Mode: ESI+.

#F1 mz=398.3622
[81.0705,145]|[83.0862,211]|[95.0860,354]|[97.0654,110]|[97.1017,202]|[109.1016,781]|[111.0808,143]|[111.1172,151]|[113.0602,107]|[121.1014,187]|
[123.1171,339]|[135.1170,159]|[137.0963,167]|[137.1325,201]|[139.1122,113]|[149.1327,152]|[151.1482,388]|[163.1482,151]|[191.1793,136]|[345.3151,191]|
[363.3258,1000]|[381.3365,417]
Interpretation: Ion formula C24H48NO3+; adduct and structure open. tR 7.7 min.
Fragment ions: 81.0705 = C6H9+; 83.0862 = C6H11+; 95.0860 = C7H11+; 97.0654 = C6H9O+; 97.1017 = C7H13+; 109.1016 = C8H13+; 111.0808 = C7H11O+; 111.1172 = C8H15+; 113.0602 = C6H9O2+; 137.1325 = C10H17+; 139.1122 = C9H15O+; 149.1327 = C11H17+; 151.1482 = C11H19+; 163.1482 = C12H19+; 191.1793 = C14H23+; 345.3151 = C24H41O+ (2 H2O + NH3 lost); 363.3258 = C24H43O2+ (H2O + NH3 lost); 381.3365 = C24H45O3+ (NH3 lost)

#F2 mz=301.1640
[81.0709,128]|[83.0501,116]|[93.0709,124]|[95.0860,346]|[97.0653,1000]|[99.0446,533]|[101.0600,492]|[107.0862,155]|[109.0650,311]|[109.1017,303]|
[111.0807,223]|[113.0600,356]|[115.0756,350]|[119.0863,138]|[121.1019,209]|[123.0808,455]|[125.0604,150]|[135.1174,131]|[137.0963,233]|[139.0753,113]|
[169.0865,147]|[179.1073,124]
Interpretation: Ion formula C15H25O6+; adduct and structure open. tR 7.7 min.
Fragment ions: 81.0709 = C6H9+; 83.0501 = C5H7O+; 93.0709 = C7H9+; 95.0860 = C7H11+; 97.0653 = C6H9O+; 99.0446 = C5H7O2+; 101.0600 = C5H9O2+; 107.0862 = C8H11+; 109.0650 = C7H9O+; 109.1017 = C8H13+; 111.0807 = C7H11O+; 113.0600 = C6H9O2+; 115.0756 = C6H11O2+; 119.0863 = C9H11+; 125.0604 = C7H9O2+; 139.0753 = C8H11O2+; 169.0865 = C9H13O3+; 179.1073 = C11H15O2+

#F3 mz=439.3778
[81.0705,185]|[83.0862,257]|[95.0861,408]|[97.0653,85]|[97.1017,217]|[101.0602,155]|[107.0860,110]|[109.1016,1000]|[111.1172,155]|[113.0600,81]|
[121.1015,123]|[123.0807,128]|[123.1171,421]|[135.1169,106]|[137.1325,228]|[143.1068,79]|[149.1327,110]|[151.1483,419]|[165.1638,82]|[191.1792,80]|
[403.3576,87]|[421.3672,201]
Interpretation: Ion C27H51O4+, likely [M+H]+ of C27H50O4; structure open. tR 7.7 min.
Fragment ions: 81.0705 = C6H9+; 83.0862 = C6H11+; 95.0861 = C7H11+; 97.0653 = C6H9O+; 97.1017 = C7H13+; 101.0602 = C5H9O2+; 107.0860 = C8H11+; 109.1016 = C8H13+; 111.1172 = C8H15+; 113.0600 = C6H9O2+; 137.1325 = C10H17+; 143.1068 = C8H15O2+; 149.1327 = C11H17+; 151.1483 = C11H19+; 165.1638 = C12H21+; 191.1792 = C14H23+; 403.3576 = C27H47O2+ (2 H2O lost)

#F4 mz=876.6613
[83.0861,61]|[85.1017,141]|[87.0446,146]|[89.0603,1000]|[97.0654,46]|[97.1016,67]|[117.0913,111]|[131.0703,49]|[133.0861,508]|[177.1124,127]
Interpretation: Ion C44H94NO15+, likely [M+NH4]+ of C44H90O15; structure open. Likely class: Organooxygen compounds. tR 7.8 min.
Structure candidates for C44H90O15 [M+NH4]+, most likely first: 0.43 CCCCCCCCCCCCCCCCOCCOCCOCCOCCOCCOCCOCCOCCOCCOCCOCCOCCOCCOCCO; 0.57 not listed
Fragment ions: 83.0861 = C6H11+; 85.1017 = C6H13+; 87.0446 = C4H7O2+; 89.0603 = C4H9O2+; 97.0654 = C6H9O+; 97.1016 = C7H13+; 117.0913 = C6H13O2+; 131.0703 = C6H11O3+; 133.0861 = C6H13O3+; 177.1124 = C8H17O4+

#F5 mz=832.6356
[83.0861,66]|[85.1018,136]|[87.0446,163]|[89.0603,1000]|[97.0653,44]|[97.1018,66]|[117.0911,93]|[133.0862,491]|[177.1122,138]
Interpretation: Ion C42H90NO14+, likely [M+NH4]+ of C42H86O14; structure open. Likely class: Organooxygen compounds. tR 7.8 min.
Structure candidates for C42H86O14 [M+NH4]+, most likely first: 0.30 CCCCCCCCCCCCCCCCOCCOCCOCCOCCOCCOCCOCCOCCOCCOCCOCCOCCOCCO; 0.70 not listed
Fragment ions: 83.0861 = C6H11+; 85.1018 = C6H13+; 87.0446 = C4H7O2+; 89.0603 = C4H9O2+; 97.0653 = C6H9O+; 97.1018 = C7H13+; 117.0911 = C6H13O2+; 133.0862 = C6H13O3+; 177.1122 = C8H17O4+

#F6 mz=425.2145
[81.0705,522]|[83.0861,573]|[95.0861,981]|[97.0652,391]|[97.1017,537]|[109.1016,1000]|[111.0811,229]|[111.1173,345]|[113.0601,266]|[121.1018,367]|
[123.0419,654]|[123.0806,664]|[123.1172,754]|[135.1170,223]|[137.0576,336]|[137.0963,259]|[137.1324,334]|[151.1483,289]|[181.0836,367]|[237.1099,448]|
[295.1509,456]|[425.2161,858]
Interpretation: Ion C20H34NaO8+, likely [M+Na]+ of C20H34O8; structure open. tR 7.8 min.
Fragment ions: 81.0705 = C6H9+; 83.0861 = C6H11+; 95.0861 = C7H11+; 97.0652 = C6H9O+; 97.1017 = C7H13+; 109.1016 = C8H13+; 111.0811 = C7H11O+; 111.1173 = C8H15+; 113.0601 = C6H9O2+; 137.0576 = C6H10NaO2+; 137.1324 = C10H17+; 151.1483 = C11H19+; 181.0836 = C8H14NaO3+; 237.1099 = C11H18NaO4+; 425.2161 = precursor

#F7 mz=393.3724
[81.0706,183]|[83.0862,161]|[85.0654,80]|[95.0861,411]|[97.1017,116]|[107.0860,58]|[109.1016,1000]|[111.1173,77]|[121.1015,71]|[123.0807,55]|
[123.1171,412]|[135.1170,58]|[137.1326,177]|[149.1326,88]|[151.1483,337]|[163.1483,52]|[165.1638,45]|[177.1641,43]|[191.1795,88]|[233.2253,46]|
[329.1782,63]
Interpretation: Ion formula probably C26H49O2+. tR 7.9 min.
Fragment ions: 81.0706 = C6H9+; 83.0862 = C6H11+; 85.0654 = C5H9O+; 95.0861 = C7H11+; 97.1017 = C7H13+; 107.0860 = C8H11+; 109.1016 = C8H13+; 111.1173 = C8H15+; 137.1326 = C10H17+; 149.1326 = C11H17+; 151.1483 = C11H19+; 163.1483 = C12H19+; 165.1638 = C12H21+; 177.1641 = C13H21+; 191.1795 = C14H23+

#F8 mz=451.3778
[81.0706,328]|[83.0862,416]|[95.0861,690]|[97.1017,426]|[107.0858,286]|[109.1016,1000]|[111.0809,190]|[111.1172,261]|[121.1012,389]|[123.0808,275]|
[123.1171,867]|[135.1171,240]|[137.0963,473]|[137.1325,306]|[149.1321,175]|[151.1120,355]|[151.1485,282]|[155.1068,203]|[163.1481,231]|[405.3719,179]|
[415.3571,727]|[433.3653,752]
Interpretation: Ion formula C28H51O4+; adduct and structure open. tR 7.9 min.
Fragment ions: 81.0706 = C6H9+; 83.0862 = C6H11+; 95.0861 = C7H11+; 97.1017 = C7H13+; 107.0858 = C8H11+; 109.1016 = C8H13+; 111.0809 = C7H11O+; 111.1172 = C8H15+; 137.1325 = C10H17+; 149.1321 = C11H17+; 151.1120 = C10H15O+; 151.1485 = C11H19+; 155.1068 = C9H15O2+; 163.1481 = C12H19+; 415.3571 = C28H47O2+ (2 H2O lost)

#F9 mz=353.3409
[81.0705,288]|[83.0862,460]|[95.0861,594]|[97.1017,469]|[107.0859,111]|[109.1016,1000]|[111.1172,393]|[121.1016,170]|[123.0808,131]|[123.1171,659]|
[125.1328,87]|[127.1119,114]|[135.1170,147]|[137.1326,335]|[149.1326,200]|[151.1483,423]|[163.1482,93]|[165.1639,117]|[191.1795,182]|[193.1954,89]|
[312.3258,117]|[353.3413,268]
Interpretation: Ion C23H45O2+, likely [M+H]+ of C23H44O2; structure open. tR 7.9 min.
Fragment ions: 81.0705 = C6H9+; 83.0862 = C6H11+; 95.0861 = C7H11+; 97.1017 = C7H13+; 107.0859 = C8H11+; 109.1016 = C8H13+; 111.1172 = C8H15+; 125.1328 = C9H17+; 127.1119 = C8H15O+; 137.1326 = C10H17+; 149.1326 = C11H17+; 151.1483 = C11H19+; 163.1482 = C12H19+; 165.1639 = C12H21+; 191.1795 = C14H23+; 193.1954 = C14H25+; 353.3413 = precursor

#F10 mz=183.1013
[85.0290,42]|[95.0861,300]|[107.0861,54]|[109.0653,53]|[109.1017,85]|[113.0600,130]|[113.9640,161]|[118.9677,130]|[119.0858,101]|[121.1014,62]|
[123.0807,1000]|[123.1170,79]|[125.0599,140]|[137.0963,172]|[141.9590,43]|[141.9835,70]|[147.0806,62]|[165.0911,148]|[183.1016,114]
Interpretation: Ion C10H15O3+, likely [M+H]+ of C10H14O3; structure open. tR 7.9 min.
Fragment ions: 85.0290 = C4H5O2+ (C6H10O lost); 95.0861 = C7H11+ (C3H4O3 lost); 107.0861 = C8H11+ (C2H4O3 lost); 109.0653 = C7H9O+ (C3H6O2 lost); 109.1017 = C8H13+ (C2H2O3 lost); 113.0600 = C6H9O2+ (C4H6O lost); 119.0858 = C9H11+ (CH2O2 + H2O lost); 125.0599 = C7H9O2+ (C3H6O lost); 147.0806 = C10H11O+ (2 H2O lost); 165.0911 = C10H13O2+ (H2O lost); 183.1016 = precursor

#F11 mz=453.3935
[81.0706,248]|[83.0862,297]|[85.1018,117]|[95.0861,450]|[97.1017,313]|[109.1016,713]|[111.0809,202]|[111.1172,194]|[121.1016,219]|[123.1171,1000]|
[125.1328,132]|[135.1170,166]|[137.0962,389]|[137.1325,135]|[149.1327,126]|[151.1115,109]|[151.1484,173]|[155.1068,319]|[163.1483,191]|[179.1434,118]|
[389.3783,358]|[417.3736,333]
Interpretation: Ion C28H53O4+, likely [M+H]+ of C28H52O4; structure open. tR 8.0 min.
Fragment ions: 81.0706 = C6H9+; 83.0862 = C6H11+; 85.1018 = C6H13+; 95.0861 = C7H11+; 97.1017 = C7H13+; 109.1016 = C8H13+; 111.0809 = C7H11O+; 111.1172 = C8H15+; 125.1328 = C9H17+; 137.1325 = C10H17+; 149.1327 = C11H17+; 151.1115 = C10H15O+; 151.1484 = C11H19+; 155.1068 = C9H15O2+; 163.1483 = C12H19+; 179.1434 = C12H19O+; 389.3783 = C27H49O+ (CH2O2 + H2O lost); 417.3736 = C28H49O2+ (2 H2O lost)

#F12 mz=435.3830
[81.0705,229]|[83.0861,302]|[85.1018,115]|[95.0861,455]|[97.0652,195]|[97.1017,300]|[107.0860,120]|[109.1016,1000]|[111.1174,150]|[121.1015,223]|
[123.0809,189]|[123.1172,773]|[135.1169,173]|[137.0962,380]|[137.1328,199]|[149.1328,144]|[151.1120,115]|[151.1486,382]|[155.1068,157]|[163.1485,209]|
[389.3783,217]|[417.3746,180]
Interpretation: Ion formula C28H51O3+; adduct and structure open. tR 8.0 min.
Fragment ions: 81.0705 = C6H9+; 83.0861 = C6H11+; 85.1018 = C6H13+; 95.0861 = C7H11+; 97.0652 = C6H9O+; 97.1017 = C7H13+; 107.0860 = C8H11+; 109.1016 = C8H13+; 111.1174 = C8H15+; 137.1328 = C10H17+; 149.1328 = C11H17+; 151.1120 = C10H15O+; 151.1486 = C11H19+; 155.1068 = C9H15O2+; 163.1485 = C12H19+; 389.3783 = C27H49O+ (CH2O2 lost); 417.3746 = C28H49O2+ (H2O lost)

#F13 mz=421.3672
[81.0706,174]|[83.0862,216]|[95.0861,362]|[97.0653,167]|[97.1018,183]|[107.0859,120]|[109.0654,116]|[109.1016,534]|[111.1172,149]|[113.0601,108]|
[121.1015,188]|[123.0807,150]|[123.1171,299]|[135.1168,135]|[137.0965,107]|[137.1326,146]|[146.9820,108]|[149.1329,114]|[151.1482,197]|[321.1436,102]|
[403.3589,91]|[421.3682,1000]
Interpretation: Ion formula C27H49O3+; adduct and structure open. tR 8.1 min.
Fragment ions: 81.0706 = C6H9+; 83.0862 = C6H11+; 95.0861 = C7H11+; 97.0653 = C6H9O+; 97.1018 = C7H13+; 107.0859 = C8H11+; 109.0654 = C7H9O+; 109.1016 = C8H13+; 111.1172 = C8H15+; 113.0601 = C6H9O2+; 137.1326 = C10H17+; 149.1329 = C11H17+; 151.1482 = C11H19+; 403.3589 = C27H47O2+ (H2O lost); 421.3682 = precursor

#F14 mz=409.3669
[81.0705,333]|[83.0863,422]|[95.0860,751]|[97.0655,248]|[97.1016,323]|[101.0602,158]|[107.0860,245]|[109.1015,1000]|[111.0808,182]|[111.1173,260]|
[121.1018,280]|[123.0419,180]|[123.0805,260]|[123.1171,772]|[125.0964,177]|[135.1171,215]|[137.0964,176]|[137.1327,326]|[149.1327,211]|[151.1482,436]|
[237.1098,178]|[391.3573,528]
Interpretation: Ion formula C26H49O3+; adduct and structure open. tR 8.1 min.
Fragment ions: 81.0705 = C6H9+; 83.0863 = C6H11+; 95.0860 = C7H11+; 97.0655 = C6H9O+; 97.1016 = C7H13+; 101.0602 = C5H9O2+; 107.0860 = C8H11+; 109.1015 = C8H13+; 111.0808 = C7H11O+; 111.1173 = C8H15+; 137.1327 = C10H17+; 149.1327 = C11H17+; 151.1482 = C11H19+; 391.3573 = C26H47O2+ (H2O lost)

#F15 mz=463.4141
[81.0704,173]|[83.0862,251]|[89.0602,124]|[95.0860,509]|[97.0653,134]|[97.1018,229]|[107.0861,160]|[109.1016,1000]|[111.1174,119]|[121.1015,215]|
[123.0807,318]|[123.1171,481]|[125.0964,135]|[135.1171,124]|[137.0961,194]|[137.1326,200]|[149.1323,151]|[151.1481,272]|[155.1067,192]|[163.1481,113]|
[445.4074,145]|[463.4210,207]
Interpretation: Ion formula probably C30H55O3+. tR 8.1 min.
Fragment ions: 81.0704 = C6H9+; 83.0862 = C6H11+; 95.0860 = C7H11+; 97.0653 = C6H9O+; 97.1018 = C7H13+; 107.0861 = C8H11+; 109.1016 = C8H13+; 111.1174 = C8H15+; 137.1326 = C10H17+; 149.1323 = C11H17+; 151.1481 = C11H19+; 155.1067 = C9H15O2+; 163.1481 = C12H19+; 463.4210 = precursor

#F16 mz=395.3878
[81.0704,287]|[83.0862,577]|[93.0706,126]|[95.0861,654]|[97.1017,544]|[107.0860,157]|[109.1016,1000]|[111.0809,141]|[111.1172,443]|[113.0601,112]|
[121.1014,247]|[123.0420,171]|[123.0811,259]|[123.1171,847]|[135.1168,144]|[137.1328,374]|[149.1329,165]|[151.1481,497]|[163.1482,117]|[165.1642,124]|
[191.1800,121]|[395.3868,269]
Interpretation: Ion C26H51O2+, likely [M+H]+ of C26H50O2; structure open. tR 8.2 min.
Fragment ions: 81.0704 = C6H9+; 83.0862 = C6H11+; 93.0706 = C7H9+; 95.0861 = C7H11+; 97.1017 = C7H13+; 107.0860 = C8H11+; 109.1016 = C8H13+; 111.0809 = C7H11O+; 111.1172 = C8H15+; 113.0601 = C6H9O2+; 137.1328 = C10H17+; 149.1329 = C11H17+; 151.1481 = C11H19+; 163.1482 = C12H19+; 165.1642 = C12H21+; 191.1800 = C14H23+; 395.3868 = precursor

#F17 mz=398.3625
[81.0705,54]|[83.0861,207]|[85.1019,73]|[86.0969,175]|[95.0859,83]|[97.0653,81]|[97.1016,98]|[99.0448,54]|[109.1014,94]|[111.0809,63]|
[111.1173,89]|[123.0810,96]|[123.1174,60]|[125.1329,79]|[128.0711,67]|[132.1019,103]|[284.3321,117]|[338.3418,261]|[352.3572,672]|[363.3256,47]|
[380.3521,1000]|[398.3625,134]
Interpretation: Ion C24H48NO3+, likely [M+H]+ of C24H47NO3; structure open. tR 8.3 min.
Fragment ions: 81.0705 = C6H9+; 83.0861 = C6H11+; 85.1019 = C6H13+; 86.0969 = C5H12N+; 95.0859 = C7H11+; 97.0653 = C6H9O+; 97.1016 = C7H13+; 99.0448 = C5H7O2+; 109.1014 = C8H13+; 111.0809 = C7H11O+; 111.1173 = C8H15+; 125.1329 = C9H17+; 128.0711 = C6H10NO2+; 132.1019 = C6H14NO2+; 284.3321 = C19H42N+; 338.3418 = C22H44NO+ (C2H4O2 lost); 352.3572 = C23H46NO+ (CH2O2 lost); 363.3256 = C24H43O2+ (H2O + NH3 lost); 380.3521 = C24H46NO2+ (H2O lost); 398.3625 = precursor

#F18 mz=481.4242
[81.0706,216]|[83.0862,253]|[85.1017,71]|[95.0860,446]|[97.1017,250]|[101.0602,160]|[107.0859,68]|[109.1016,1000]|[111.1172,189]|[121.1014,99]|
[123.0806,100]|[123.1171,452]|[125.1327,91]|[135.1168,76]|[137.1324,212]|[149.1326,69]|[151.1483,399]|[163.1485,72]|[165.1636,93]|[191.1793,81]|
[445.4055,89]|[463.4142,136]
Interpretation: Ion formula C30H57O4+; adduct and structure open. tR 8.3 min.
Fragment ions: 81.0706 = C6H9+; 83.0862 = C6H11+; 85.1017 = C6H13+; 95.0860 = C7H11+; 97.1017 = C7H13+; 101.0602 = C5H9O2+; 107.0859 = C8H11+; 109.1016 = C8H13+; 111.1172 = C8H15+; 125.1327 = C9H17+; 137.1324 = C10H17+; 149.1326 = C11H17+; 151.1483 = C11H19+; 163.1485 = C12H19+; 165.1636 = C12H21+; 191.1793 = C14H23+; 445.4055 = C30H53O2+ (2 H2O lost); 463.4142 = C30H55O3+ (H2O lost)

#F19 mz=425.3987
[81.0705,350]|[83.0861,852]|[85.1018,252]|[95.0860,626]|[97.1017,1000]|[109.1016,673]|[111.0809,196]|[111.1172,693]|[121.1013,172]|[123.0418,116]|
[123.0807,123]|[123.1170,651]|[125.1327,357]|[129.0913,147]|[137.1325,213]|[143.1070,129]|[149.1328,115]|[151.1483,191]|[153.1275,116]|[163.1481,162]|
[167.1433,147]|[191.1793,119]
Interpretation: Ion formula probably C27H53O3+. tR 8.3 min.
Fragment ions: 81.0705 = C6H9+; 83.0861 = C6H11+; 85.1018 = C6H13+; 95.0860 = C7H11+; 97.1017 = C7H13+; 109.1016 = C8H13+; 111.0809 = C7H11O+; 111.1172 = C8H15+; 125.1327 = C9H17+; 129.0913 = C7H13O2+; 137.1325 = C10H17+; 143.1070 = C8H15O2+; 149.1328 = C11H17+; 151.1483 = C11H19+; 153.1275 = C10H17O+; 163.1481 = C12H19+; 167.1433 = C11H19O+; 191.1793 = C14H23+

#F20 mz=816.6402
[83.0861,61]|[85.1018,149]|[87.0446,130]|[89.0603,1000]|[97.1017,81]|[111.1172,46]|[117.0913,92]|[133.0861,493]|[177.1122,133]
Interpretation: Ion C42H90NO13+, likely [M+NH4]+ of C42H86O13; structure open. Likely class: Organooxygen compounds. tR 8.4 min.
Structure candidates for C42H86O13 [M+NH4]+, most likely first: 0.30 CCCCCCCCCCCCCCCCCCOCCOCCOCCOCCOCCOCCOCCOCCOCCOCCOCCOCCO; 0.70 not listed
Fragment ions: 83.0861 = C6H11+; 85.1018 = C6H13+; 87.0446 = C4H7O2+; 89.0603 = C4H9O2+; 97.1017 = C7H13+; 111.1172 = C8H15+; 117.0913 = C6H13O2+; 133.0861 = C6H13O3+; 177.1122 = C8H17O4+

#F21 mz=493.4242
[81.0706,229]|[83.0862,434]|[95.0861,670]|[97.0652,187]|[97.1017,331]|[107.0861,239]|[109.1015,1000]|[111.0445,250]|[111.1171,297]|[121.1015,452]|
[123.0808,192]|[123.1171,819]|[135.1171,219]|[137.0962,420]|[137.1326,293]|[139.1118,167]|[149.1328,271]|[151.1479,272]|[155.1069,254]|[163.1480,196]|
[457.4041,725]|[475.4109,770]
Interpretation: Ion formula C31H57O4+; adduct and structure open. tR 8.4 min.
Fragment ions: 81.0706 = C6H9+; 83.0862 = C6H11+; 95.0861 = C7H11+; 97.0652 = C6H9O+; 97.1017 = C7H13+; 107.0861 = C8H11+; 109.1015 = C8H13+; 111.0445 = C6H7O2+; 111.1171 = C8H15+; 137.1326 = C10H17+; 139.1118 = C9H15O+; 149.1328 = C11H17+; 151.1479 = C11H19+; 155.1069 = C9H15O2+; 163.1480 = C12H19+; 457.4041 = C31H53O2+ (2 H2O lost)

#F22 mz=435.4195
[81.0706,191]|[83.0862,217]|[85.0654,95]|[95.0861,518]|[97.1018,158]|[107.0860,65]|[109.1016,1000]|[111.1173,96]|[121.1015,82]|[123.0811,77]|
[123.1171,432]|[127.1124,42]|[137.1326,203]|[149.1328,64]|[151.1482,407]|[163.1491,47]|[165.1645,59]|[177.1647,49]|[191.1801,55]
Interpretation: Ion formula C29H55O2+; adduct and structure open. tR 8.5 min.
Fragment ions: 81.0706 = C6H9+; 83.0862 = C6H11+; 85.0654 = C5H9O+; 95.0861 = C7H11+; 97.1018 = C7H13+; 107.0860 = C8H11+; 109.1016 = C8H13+; 111.1173 = C8H15+; 127.1124 = C8H15O+; 137.1326 = C10H17+; 149.1328 = C11H17+; 151.1482 = C11H19+; 163.1491 = C12H19+; 165.1645 = C12H21+; 177.1647 = C13H21+; 191.1801 = C14H23+

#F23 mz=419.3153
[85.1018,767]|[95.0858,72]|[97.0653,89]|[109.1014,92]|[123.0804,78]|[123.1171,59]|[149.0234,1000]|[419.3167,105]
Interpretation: Ion formula C26H43O4+; adduct and structure open. Likely class: Benzene and substituted derivatives. tR 8.5 min.
Fragment ions: 85.1018 = C6H13+; 95.0858 = C7H11+; 97.0653 = C6H9O+; 109.1014 = C8H13+; 149.0234 = C8H5O3+; 419.3167 = precursor

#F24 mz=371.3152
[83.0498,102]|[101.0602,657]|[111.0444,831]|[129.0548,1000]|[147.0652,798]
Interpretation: Putatively Di(2-ethylhexyl) adipate (C22H42O4, [M+H]+): CCCCC(CC)COC(=O)CCCCC(=O)OCC(CC)CCCC. Class: Lipids and lipid-like molecules / Fatty Acyls. tR 8.5 min.
Fragment ions: 83.0498 = C5H7O+; 101.0602 = C5H9O2+; 111.0444 = C6H7O2+; 129.0548 = C6H9O3+; 147.0652 = C6H11O4+

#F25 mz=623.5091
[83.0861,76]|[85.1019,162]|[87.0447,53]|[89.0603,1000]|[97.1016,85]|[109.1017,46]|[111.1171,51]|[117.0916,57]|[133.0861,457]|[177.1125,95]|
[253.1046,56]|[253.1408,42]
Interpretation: Ion C34H71O9+, likely [M+H]+ of C34H70O9; structure open. Likely class: Organooxygen compounds. tR 8.5 min.
Structure candidates for C34H70O9 [M+H]+, most likely first: 0.32 CCCCCCCCCCCCCCCCCCOCCOCCOCCOCCOCCOCCOCCOCCO; 0.68 not listed
Fragment ions: 83.0861 = C6H11+; 85.1019 = C6H13+; 87.0447 = C4H7O2+; 97.1016 = C7H13+; 109.1017 = C8H13+; 111.1171 = C8H15+; 117.0916 = C6H13O2+

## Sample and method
Instrument: Q Exactive
Sample metadata: run type: blank; method: C18 reverse phase, ESI positive, Q Exactive, microflow
Project: 09182020 Mouse diet study microflow
Keywords: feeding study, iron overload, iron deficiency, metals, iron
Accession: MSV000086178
